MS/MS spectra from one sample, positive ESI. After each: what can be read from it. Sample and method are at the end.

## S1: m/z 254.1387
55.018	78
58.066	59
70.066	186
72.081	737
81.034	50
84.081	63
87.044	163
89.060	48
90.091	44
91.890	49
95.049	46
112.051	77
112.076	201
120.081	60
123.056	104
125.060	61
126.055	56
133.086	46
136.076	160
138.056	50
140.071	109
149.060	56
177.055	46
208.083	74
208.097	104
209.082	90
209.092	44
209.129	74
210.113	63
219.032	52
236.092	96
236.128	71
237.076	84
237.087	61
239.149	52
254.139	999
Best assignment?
C13H20NO4+; most likely C13H19NO4 as [M+H]+. No structure assigned. Eluted at 82 s.
Annotated peaks: 55.018 C3H3O+ | 58.066 C3H8N+ | 70.066 C4H8N+ | 72.081 C4H10N+ | 81.034 C5H5O+ | 84.081 C5H10N+ | 87.044 C4H7O2+ | 89.060 C4H9O2+ | 90.091 C4H12NO+ | 95.049 C6H7O+ | 112.076 C6H10NO+ | 120.081 C8H10N+ | 125.060 C7H9O2+ | 126.055 C6H8NO2+ | 133.086 C6H13O3+ | 136.076 C8H10NO+ | 138.056 C7H8NO2+ | 140.071 C7H10NO2+ | 149.060 C9H9O2+ | 177.055 C10H9O3+ loss of C3H11NO | 208.097 C11H14NO3+ loss of C2H6O | 209.082 C11H13O4+ loss of C2H7N | 210.113 C11H16NO3+ loss of C2H4O | 236.128 C13H18NO3+ loss of H2O | 254.139 C13H20NO4+ precursor

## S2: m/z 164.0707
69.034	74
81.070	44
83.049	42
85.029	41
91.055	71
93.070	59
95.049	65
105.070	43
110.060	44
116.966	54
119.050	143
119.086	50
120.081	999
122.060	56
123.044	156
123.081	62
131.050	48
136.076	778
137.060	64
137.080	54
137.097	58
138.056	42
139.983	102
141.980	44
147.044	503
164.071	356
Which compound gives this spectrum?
Ion formula C9H10NO2+; adduct and structure open. Eluted at 73 s.
Annotated peaks: 69.034 C4H5O+ loss of C5H5NO | 81.070 C6H9+ loss of C3HNO2 | 83.049 C5H7O+ loss of C4H3NO | 85.029 C4H5O2+ loss of C5H5N | 91.055 C7H7+ loss of C2H3NO2 | 93.070 C7H9+ loss of C2HNO2 | 95.049 C6H7O+ loss of C3H3NO | 105.070 C8H9+ loss of CHNO2 | 110.060 C6H8NO+ loss of C3H2O | 119.050 C8H7O+ loss of CH3NO | 120.081 C8H10N+ loss of CO2 | 122.060 C7H8NO+ loss of C2H2O | 123.044 C7H7O2+ loss of C2H3N | 136.076 C8H10NO+ loss of CO | 137.060 C8H9O2+ loss of HCN | 138.056 C7H8NO2+ loss of C2H2 | 147.044 C9H7O2+ loss of NH3 | 164.071 C9H10NO2+ precursor

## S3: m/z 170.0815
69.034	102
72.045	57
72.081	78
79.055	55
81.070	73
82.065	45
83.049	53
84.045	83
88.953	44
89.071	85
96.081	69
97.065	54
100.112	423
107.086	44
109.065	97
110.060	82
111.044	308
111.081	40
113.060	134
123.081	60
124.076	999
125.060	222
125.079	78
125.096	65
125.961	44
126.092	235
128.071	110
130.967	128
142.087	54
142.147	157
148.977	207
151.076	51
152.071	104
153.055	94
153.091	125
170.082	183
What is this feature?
Ion formula C8H12NO3+; adduct and structure open. Eluted at 95 s.
Annotated peaks: 69.034 C4H5O+ | 72.045 C3H6NO+ loss of C5H6O2 | 72.081 C4H10N+ loss of C4H2O3 | 79.055 C6H7+ loss of C2H5NO3 | 81.070 C6H9+ loss of C2H3NO3 | 82.065 C5H8N+ loss of C3H4O3 | 83.049 C5H7O+ loss of C3H5NO2 | 84.045 C4H6NO+ loss of C4H6O2 | 96.081 C6H10N+ loss of C2H2O3 | 97.065 C6H9O+ loss of C2H3NO2 | 109.065 C7H9O+ loss of CH3NO2 | 110.060 C6H8NO+ loss of C2H4O2 | 111.044 C6H7O2+ loss of C2H5NO | 111.081 C7H11O+ loss of CHNO2 | 113.060 C6H9O2+ loss of C2H3NO | 124.076 C7H10NO+ loss of CH2O2 | 125.060 C7H9O2+ loss of CH3NO | 126.092 C7H12NO+ loss of CO2 | 128.071 C6H10NO2+ loss of C2H2O | 142.087 C7H12NO2+ loss of CO | 152.071 C8H10NO2+ loss of H2O | 153.055 C8H9O3+ loss of NH3 | 170.082 C8H12NO3+ precursor

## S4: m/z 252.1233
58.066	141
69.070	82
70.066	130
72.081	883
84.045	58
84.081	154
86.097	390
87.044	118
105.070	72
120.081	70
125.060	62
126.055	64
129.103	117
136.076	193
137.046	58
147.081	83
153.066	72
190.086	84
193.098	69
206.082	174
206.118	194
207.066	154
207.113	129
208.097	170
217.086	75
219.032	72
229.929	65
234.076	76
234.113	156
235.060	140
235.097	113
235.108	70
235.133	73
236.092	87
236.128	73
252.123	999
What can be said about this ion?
C13H18NO4+; most likely C13H17NO4 as [M+H]+. No structure assigned. Eluted at 85 s.
Annotated peaks: 58.066 C3H8N+ | 69.070 C5H9+ | 70.066 C4H8N+ | 72.081 C4H10N+ | 84.045 C4H6NO+ | 84.081 C5H10N+ | 86.097 C5H12N+ | 87.044 C4H7O2+ | 105.070 C8H9+ | 120.081 C8H10N+ | 125.060 C7H9O2+ | 126.055 C6H8NO2+ | 136.076 C8H10NO+ | 147.081 C10H11O+ | 190.086 C11H12NO2+ loss of C2H6O2 | 206.082 C11H12NO3+ loss of C2H6O | 206.118 C12H16NO2+ loss of CH2O2 | 207.066 C11H11O4+ loss of C2H7N | 208.097 C11H14NO3+ loss of C2H4O | 217.086 C13H13O3+ loss of H2O + NH3 | 234.113 C13H16NO3+ loss of H2O | 235.097 C13H15O4+ loss of NH3 | 236.092 C12H14NO4+ loss of CH4 | 252.123 C13H18NO4+ precursor

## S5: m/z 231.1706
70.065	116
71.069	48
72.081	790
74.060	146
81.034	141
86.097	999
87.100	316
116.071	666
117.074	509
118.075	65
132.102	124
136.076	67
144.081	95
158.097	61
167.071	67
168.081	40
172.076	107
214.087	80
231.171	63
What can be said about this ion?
C11H23N2O3+; most likely C11H22N2O3 as [M+H]+. No structure assigned. Class: Carboxylic acids and derivatives. Eluted at 76 s.
Annotated peaks: 70.065 C4H8N+ | 72.081 C4H10N+ | 74.060 C3H8NO+ | 81.034 C5H5O+ | 86.097 C5H12N+ | 116.071 C5H10NO2+ | 132.102 C6H14NO2+ loss of C5H9NO | 136.076 C8H10NO+ loss of C3H13NO2 | 231.171 C11H23N2O3+ precursor

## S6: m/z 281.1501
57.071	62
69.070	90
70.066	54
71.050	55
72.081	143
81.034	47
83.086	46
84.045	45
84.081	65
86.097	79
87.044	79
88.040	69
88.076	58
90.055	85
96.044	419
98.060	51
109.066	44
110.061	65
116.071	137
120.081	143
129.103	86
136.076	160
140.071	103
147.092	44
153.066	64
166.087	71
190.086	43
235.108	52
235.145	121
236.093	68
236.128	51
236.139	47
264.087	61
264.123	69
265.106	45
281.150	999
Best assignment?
Ion formula probably C14H21N2O4+. Eluted at 82 s.
Annotated peaks: 57.071 C4H9+ | 69.070 C5H9+ | 70.066 C4H8N+ | 71.050 C4H7O+ | 72.081 C4H10N+ | 81.034 C5H5O+ | 83.086 C6H11+ | 84.045 C4H6NO+ | 84.081 C5H10N+ | 86.097 C5H12N+ | 87.044 C4H7O2+ | 88.040 C3H6NO2+ | 88.076 C4H10NO+ | 90.055 C3H8NO2+ | 96.044 C5H6NO+ | 98.060 C5H8NO+ | 109.066 C7H9O+ | 110.061 C6H8NO+ | 116.071 C5H10NO2+ | 120.081 C8H10N+ | 129.103 C6H13N2O+ | 136.076 C8H10NO+ | 140.071 C7H10NO2+ | 147.092 C9H11N2+ | 153.066 C7H9N2O2+ | 166.087 C9H12NO2+ | 190.086 C11H12NO2+ loss of C3H9NO2 | 235.108 C12H15N2O3+ loss of C2H6O | 235.145 C13H19N2O2+ loss of CH2O2 | 236.093 C12H14NO4+ loss of C2H7N | 236.128 C13H18NO3+ loss of CH3NO | 264.123 C14H18NO4+ loss of NH3 | 281.150 C14H21N2O4+ precursor

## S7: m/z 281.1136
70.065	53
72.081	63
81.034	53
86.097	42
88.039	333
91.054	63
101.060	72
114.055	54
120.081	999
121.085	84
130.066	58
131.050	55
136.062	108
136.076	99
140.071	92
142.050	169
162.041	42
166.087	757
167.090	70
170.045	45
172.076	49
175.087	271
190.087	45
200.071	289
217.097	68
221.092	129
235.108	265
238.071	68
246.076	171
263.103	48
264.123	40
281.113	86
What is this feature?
Formula C13H16N2O5, ion [M+H]+. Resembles Asp-Phe (NC(CC(=O)O)C(=O)NC(Cc1ccccc1)C(=O)O) but not peak for peak; possibly an isomer. Eluted at 64 s.
Annotated peaks: 88.039 C3H6NO2+ | 91.054 C7H7+ | 120.081 C8H10N+ | 130.066 C9H8N+ | 131.050 C9H7O+ | 166.087 C9H12NO2+ | 172.076 C11H10NO+ | 175.087 C10H11N2O+ | 190.087 C11H12NO2+ loss of C2H5NO3 | 200.071 C12H10NO2+ loss of CH7NO3 | 217.097 C12H13N2O2+ loss of CH2O2 + H2O | 221.092 C11H13N2O3+ loss of C2H4O2 | 235.108 C12H15N2O3+ loss of CH2O2 | 246.076 C13H12NO4+ loss of H2O + NH3 | 263.103 C13H15N2O4+ loss of H2O | 281.113 C13H17N2O5+ precursor

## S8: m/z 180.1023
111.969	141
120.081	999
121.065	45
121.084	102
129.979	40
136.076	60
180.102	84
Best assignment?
C10H13NO2, seen as [M+H]+; assigned to Methyl l-phenylalaninate, COC(=O)C(N)Cc1ccccc1. Eluted at 82 s.
Annotated peaks: 120.081 C8H10N+ phenylalanine immonium | 121.065 C8H9O+ loss of C2H5NO | 136.076 C8H10NO+ loss of C2H4O | 180.102 C10H14NO2+ precursor
Candidates for C10H13NO2 [M+H]+, with the chance of each: 97% Methyl l-phenylalaninate, COC(=O)C(N)Cc1ccccc1 | 3% other

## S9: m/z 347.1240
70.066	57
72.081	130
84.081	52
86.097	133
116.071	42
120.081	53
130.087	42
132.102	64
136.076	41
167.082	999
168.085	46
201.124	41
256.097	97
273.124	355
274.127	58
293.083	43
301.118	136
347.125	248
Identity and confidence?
C17H19N2O6+; most likely C17H18N2O6 as [M+H]+. No structure assigned. Eluted at 73 s.
Annotated peaks: 70.066 C4H8N+ | 72.081 C4H10N+ | 84.081 C5H10N+ | 86.097 C5H12N+ | 116.071 C5H10NO2+ | 120.081 C8H10N+ | 130.087 C6H12NO2+ | 136.076 C8H10NO+ | 167.082 C8H11N2O2+ | 256.097 C15H14NO3+ loss of C2H5NO3 | 273.124 C15H17N2O3+ loss of C2H2O3 | 301.118 C16H17N2O4+ loss of CH2O2 | 347.125 C17H19N2O6+ precursor

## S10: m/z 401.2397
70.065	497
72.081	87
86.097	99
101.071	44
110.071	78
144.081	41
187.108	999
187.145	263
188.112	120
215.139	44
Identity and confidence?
C18H33N4O6+; most likely C18H32N4O6 as [M+H]+. No structure assigned. Class: Polypeptides. Eluted at 77 s.
Annotated peaks: 70.065 C4H8N+ | 72.081 C4H10N+ | 86.097 C5H12N+ | 101.071 C4H9N2O+ | 110.071 C5H8N3+ | 144.081 C10H10N+ | 187.108 C8H15N2O3+ | 187.145 C9H19N2O2+ | 215.139 C10H19N2O3+
Candidates for C18H32N4O6 [M+H]+, with the chance of each: 8% CCC(C)C(NC(=O)C(N)C(C)O)C(=O)N1CCCC1C(=O)NC(C)C(=O)O (in silico) | 6% CC(C)CC(NC(=O)C(N)C(C)O)C(=O)N1CCCC1C(=O)NC(C)C(=O)O (in silico) | 86% other

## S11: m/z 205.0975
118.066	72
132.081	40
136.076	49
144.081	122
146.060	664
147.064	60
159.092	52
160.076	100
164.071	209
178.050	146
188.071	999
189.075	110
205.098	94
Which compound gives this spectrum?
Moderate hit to Tryptophan, NC(Cc1c[nH]c2ccccc12)C(=O)O; C11H12N2O2 as [M+H]+. The formula is firmer than the structure. The spectrum does not separate it from O=C(O)CNCc1c[nH]c2ccccc12. Eluted at 79 s.
Annotated peaks: 118.066 C8H8N+ loss of C3H5NO2 | 132.081 C9H10N+ loss of C2H3NO2 | 144.081 C10H10N+ loss of CH3NO2 | 146.060 C9H8NO+ loss of C2H5NO | 159.092 C10H11N2+ loss of CH2O2 | 160.076 C10H10NO+ loss of CH3NO | 188.071 C11H10NO2+ loss of NH3 | 205.098 C11H13N2O2+ precursor

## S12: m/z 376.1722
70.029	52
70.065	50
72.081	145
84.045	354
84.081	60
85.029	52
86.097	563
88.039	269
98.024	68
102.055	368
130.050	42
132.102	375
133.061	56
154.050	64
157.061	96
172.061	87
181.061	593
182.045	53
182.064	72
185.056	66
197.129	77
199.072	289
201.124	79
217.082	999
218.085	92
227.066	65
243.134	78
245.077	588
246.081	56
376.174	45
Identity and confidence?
C15H26N3O8+; most likely C15H25N3O8 as [M+H]+. No structure assigned. Class: Polypeptides. Eluted at 64 s.
Annotated peaks: 70.029 C3H4NO+ | 70.065 C4H8N+ | 72.081 C4H10N+ | 84.045 C4H6NO+ | 84.081 C5H10N+ | 85.029 C4H5O2+ | 86.097 C5H12N+ | 88.039 C3H6NO2+ | 98.024 C4H4NO2+ | 102.055 C4H8NO2+ | 130.050 C5H8NO3+ | 132.102 C6H14NO2+ | 133.061 C4H9N2O3+ | 154.050 C7H8NO3+ | 157.061 C6H9N2O3+ | 172.061 C7H10NO4+ | 181.061 C8H9N2O3+ | 182.045 C8H8NO4+ | 185.056 C7H9N2O4+ | 197.129 C10H17N2O2+ | 199.072 C8H11N2O4+ | 201.124 C9H17N2O3+ | 217.082 C8H13N2O5+ | 227.066 C9H11N2O5+ | 243.134 C11H19N2O4+ | 245.077 C9H13N2O6+ | 376.174 C15H26N3O8+ precursor
Candidates for C15H25N3O8 [M+H]+, with the chance of each: 10% Asp-Glu-Leu, CC(C)CC(NC(=O)C(CCC(=O)O)NC(=O)C(N)CC(=O)O)C(=O)O | 7% Asp-Glu-Ile, CCC(C)C(NC(=O)C(CCC(=O)O)NC(=O)C(N)CC(=O)O)C(=O)O | 4% Glu-Asp-Ile, CCC(C)C(NC(=O)C(CC(=O)O)NC(=O)C(N)CCC(=O)O)C(=O)O | 79% other

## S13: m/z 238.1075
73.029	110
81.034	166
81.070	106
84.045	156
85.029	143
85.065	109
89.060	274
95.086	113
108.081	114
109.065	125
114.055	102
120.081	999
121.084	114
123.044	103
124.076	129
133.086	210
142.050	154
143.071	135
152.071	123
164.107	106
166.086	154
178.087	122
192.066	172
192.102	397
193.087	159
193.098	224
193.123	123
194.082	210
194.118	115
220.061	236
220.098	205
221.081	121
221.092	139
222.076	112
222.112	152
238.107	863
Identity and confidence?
C12H16NO4+; most likely C12H15NO4 as [M+H]+. No structure assigned. Eluted at 86 s.
Annotated peaks: 73.029 C3H5O2+ | 81.034 C5H5O+ | 81.070 C6H9+ | 84.045 C4H6NO+ | 85.029 C4H5O2+ | 85.065 C5H9O+ | 89.060 C4H9O2+ | 95.086 C7H11+ | 108.081 C7H10N+ | 109.065 C7H9O+ | 114.055 C5H8NO2+ | 120.081 C8H10N+ | 123.044 C7H7O2+ | 124.076 C7H10NO+ | 133.086 C6H13O3+ | 142.050 C6H8NO3+ loss of C6H8O | 143.071 C7H11O3+ loss of C5H5NO | 152.071 C8H10NO2+ loss of C4H6O2 | 164.107 C10H14NO+ loss of C2H2O3 | 166.086 C9H12NO2+ loss of C3H4O2 | 178.087 C10H12NO2+ loss of C2H4O2 | 192.066 C10H10NO3+ loss of C2H6O | 192.102 C11H14NO2+ loss of CH2O2 | 193.087 C11H13O3+ loss of CH3NO | 194.082 C10H12NO3+ loss of C2H4O | 194.118 C11H16NO2+ loss of CO2 | 220.098 C12H14NO3+ loss of H2O | 221.081 C12H13O4+ loss of NH3 | 222.076 C11H12NO4+ loss of CH4 | 238.107 C12H16NO4+ precursor
Candidates for C12H15NO4 [M+H]+, with the chance of each: 20% N-lactoyl-phenylalanine, CC(O)C(=O)NC(Cc1ccccc1)C(=O)O | 3% 3-hydroxypropionyl phenylalanine, O=C(CCO)NC(Cc1ccccc1)C(=O)O | 77% other

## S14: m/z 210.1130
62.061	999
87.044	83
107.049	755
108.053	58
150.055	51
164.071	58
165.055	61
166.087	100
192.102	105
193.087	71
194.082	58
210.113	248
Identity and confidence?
Ion formula C11H16NO3+; adduct and structure open. Eluted at 70 s.
Annotated peaks: 62.061 C2H8NO+ | 87.044 C4H7O2+ | 107.049 C7H7O+ | 150.055 C8H8NO2+ loss of C3H8O | 164.071 C9H10NO2+ loss of C2H6O | 165.055 C9H9O3+ loss of C2H7N | 166.087 C9H12NO2+ loss of C2H4O | 192.102 C11H14NO2+ loss of H2O | 193.087 C11H13O3+ loss of NH3 | 194.082 C10H12NO3+ loss of CH4 | 210.113 C11H16NO3+ precursor
Candidates for C11H15NO3 [M+H]+, with the chance of each: 6% NCCOC(=O)CCc1ccccc1O | 5% N-(2-hydroxyethyl)-3-(4-hydroxyphenyl)propanamide, O=C(CCc1ccc(O)cc1)NCCO | 4% N-(2-hydroxyethyl)-3-(2-hydroxyphenyl)propanamide, O=C(CCc1ccccc1O)NCCO | 85% other

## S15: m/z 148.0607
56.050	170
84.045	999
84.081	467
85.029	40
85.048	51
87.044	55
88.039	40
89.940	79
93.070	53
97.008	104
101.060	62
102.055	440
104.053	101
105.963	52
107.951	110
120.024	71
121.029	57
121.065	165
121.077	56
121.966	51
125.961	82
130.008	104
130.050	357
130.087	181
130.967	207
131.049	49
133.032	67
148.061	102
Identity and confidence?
C5H9NO4, seen as [M+H]+; assigned to glutamic acid, NC(CCC(=O)O)C(=O)O. Class: Carboxylic acids and derivatives. Eluted at 92 s.
Annotated peaks: 56.050 C3H6N+ loss of C2H4O4 | 84.045 C4H6NO+ loss of CH2O2 + H2O | 85.029 C4H5O2+ loss of CH5NO2 | 87.044 C4H7O2+ loss of CH3NO2 | 88.039 C3H6NO2+ loss of C2H4O2 | 102.055 C4H8NO2+ loss of CH2O2 | 130.050 C5H8NO3+ loss of H2O | 148.061 C5H10NO4+ precursor
Candidates for C5H9NO4 [M+H]+, with the chance of each: 94% glutamic acid, NC(CCC(=O)O)C(=O)O | 6% other

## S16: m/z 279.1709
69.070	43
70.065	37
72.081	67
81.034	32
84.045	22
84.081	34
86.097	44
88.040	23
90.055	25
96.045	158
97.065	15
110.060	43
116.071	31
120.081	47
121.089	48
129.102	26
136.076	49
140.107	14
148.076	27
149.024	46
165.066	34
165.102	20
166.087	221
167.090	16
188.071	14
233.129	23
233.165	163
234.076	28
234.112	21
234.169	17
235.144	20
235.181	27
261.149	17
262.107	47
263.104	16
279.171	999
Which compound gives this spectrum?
Ion formula C15H23N2O3+; adduct and structure open. Class: Carboxylic acids and derivatives. Eluted at 90 s.
Annotated peaks: 69.070 C5H9+ | 70.065 C4H8N+ | 72.081 C4H10N+ | 81.034 C5H5O+ | 84.045 C4H6NO+ | 84.081 C5H10N+ | 86.097 C5H12N+ | 88.040 C3H6NO2+ | 90.055 C3H8NO2+ | 96.045 C5H6NO+ | 97.065 C6H9O+ | 110.060 C6H8NO+ | 116.071 C5H10NO2+ | 120.081 C8H10N+ | 121.089 C8H11N+• | 129.102 C6H13N2O+ | 136.076 C8H10NO+ | 140.107 C8H14NO+ | 148.076 C9H10NO+ | 149.024 C8H5O3+ | 165.066 C8H9N2O2+ | 165.102 C9H13N2O+ | 166.087 C9H12NO2+ | 233.129 C13H17N2O2+ loss of C2H6O | 233.165 C14H21N2O+ loss of CH2O2 | 234.112 C13H16NO3+ loss of C2H7N | 235.144 C13H19N2O2+ loss of C2H4O | 235.181 C14H23N2O+ loss of CO2 | 279.171 C15H23N2O3+ precursor

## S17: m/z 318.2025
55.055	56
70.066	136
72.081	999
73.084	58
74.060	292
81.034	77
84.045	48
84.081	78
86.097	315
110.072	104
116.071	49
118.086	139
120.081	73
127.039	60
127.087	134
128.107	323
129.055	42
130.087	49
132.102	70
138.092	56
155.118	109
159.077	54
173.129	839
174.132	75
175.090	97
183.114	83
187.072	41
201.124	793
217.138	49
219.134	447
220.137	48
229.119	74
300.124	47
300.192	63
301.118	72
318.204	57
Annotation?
C14H28N3O5+; most likely C14H27N3O5 as [M+H]+. No structure assigned. Eluted at 77 s.
Annotated peaks: 55.055 C4H7+ | 70.066 C4H8N+ | 72.081 C4H10N+ | 74.060 C3H8NO+ | 81.034 C5H5O+ | 84.045 C4H6NO+ | 84.081 C5H10N+ | 86.097 C5H12N+ | 110.072 C5H8N3+ | 116.071 C5H10NO2+ | 118.086 C5H12NO2+ | 120.081 C8H10N+ | 127.039 C6H7O3+ | 127.087 C6H11N2O+ | 128.107 C7H14NO+ | 129.055 C6H9O3+ | 130.087 C6H12NO2+ | 132.102 C6H14NO2+ | 138.092 C8H12NO+ | 155.118 C8H15N2O+ | 159.077 C6H11N2O3+ | 173.129 C8H17N2O2+ | 183.114 C9H15N2O2+ | 187.072 C7H11N2O4+ | 201.124 C9H17N2O3+ | 219.134 C9H19N2O4+ loss of C5H9NO | 229.119 C10H17N2O4+ loss of C4H11NO | 300.192 C14H26N3O4+ loss of H2O | 318.204 C14H28N3O5+ precursor
Candidates for C14H27N3O5 [M+H]+, with the chance of each: 49% Val-Thr-Val, CC(C)C(N)C(=O)NC(C(=O)NC(C(=O)O)C(C)C)C(C)O | 51% other

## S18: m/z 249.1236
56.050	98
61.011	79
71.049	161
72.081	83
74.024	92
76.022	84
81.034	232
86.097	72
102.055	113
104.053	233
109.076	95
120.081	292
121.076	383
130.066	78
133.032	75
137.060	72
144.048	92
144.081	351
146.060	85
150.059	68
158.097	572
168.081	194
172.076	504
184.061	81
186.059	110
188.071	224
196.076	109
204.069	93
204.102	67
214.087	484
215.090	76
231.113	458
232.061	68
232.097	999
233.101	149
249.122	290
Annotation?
Ion formula C13H17N2O3+; adduct and structure open. Eluted at 83 s.
Annotated peaks: 56.050 C3H6N+ | 71.049 C4H7O+ | 72.081 C4H10N+ | 74.024 C2H4NO2+ | 81.034 C5H5O+ | 86.097 C5H12N+ | 102.055 C4H8NO2+ | 109.076 C6H9N2+ | 120.081 C8H10N+ | 121.076 C7H9N2+ | 130.066 C9H8N+ | 137.060 C8H9O2+ | 144.081 C10H10N+ | 146.060 C9H8NO+ | 158.097 C11H12N+ loss of C2H5NO3 | 168.081 C12H10N+ loss of CH7NO3 | 172.076 C11H10NO+ loss of C2H7NO2 | 188.071 C11H10NO2+ loss of C2H7NO | 196.076 C13H10NO+ loss of 2 H2O + NH3 | 204.102 C12H14NO2+ loss of CH3NO | 214.087 C13H12NO2+ loss of H2O + NH3 | 231.113 C13H15N2O2+ loss of H2O | 232.097 C13H14NO3+ loss of NH3 | 249.122 C13H17N2O3+ precursor
Candidates for C13H16N2O3 [M+H]+, with the chance of each: 19% 2-amino-3-[2-(2-hydroxyethyl)-1H-indol-3-yl]propanoic acid, NC(Cc1c(CCO)[nH]c2ccccc12)C(=O)O | 81% other

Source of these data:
Species: Homo sapiens
Mass spectrometer: Q Exactive
Study design: Untargeted LC-MS metabolomics of stool samples from people with inflammatory bowel disease. The runs include solvent blanks and pooled QC mixes alongside the fecal samples. No intervention or comparison groups are defined.
Preparation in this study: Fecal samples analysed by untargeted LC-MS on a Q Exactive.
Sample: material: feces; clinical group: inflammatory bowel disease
Study: IBD Stool Samples Metabolomics
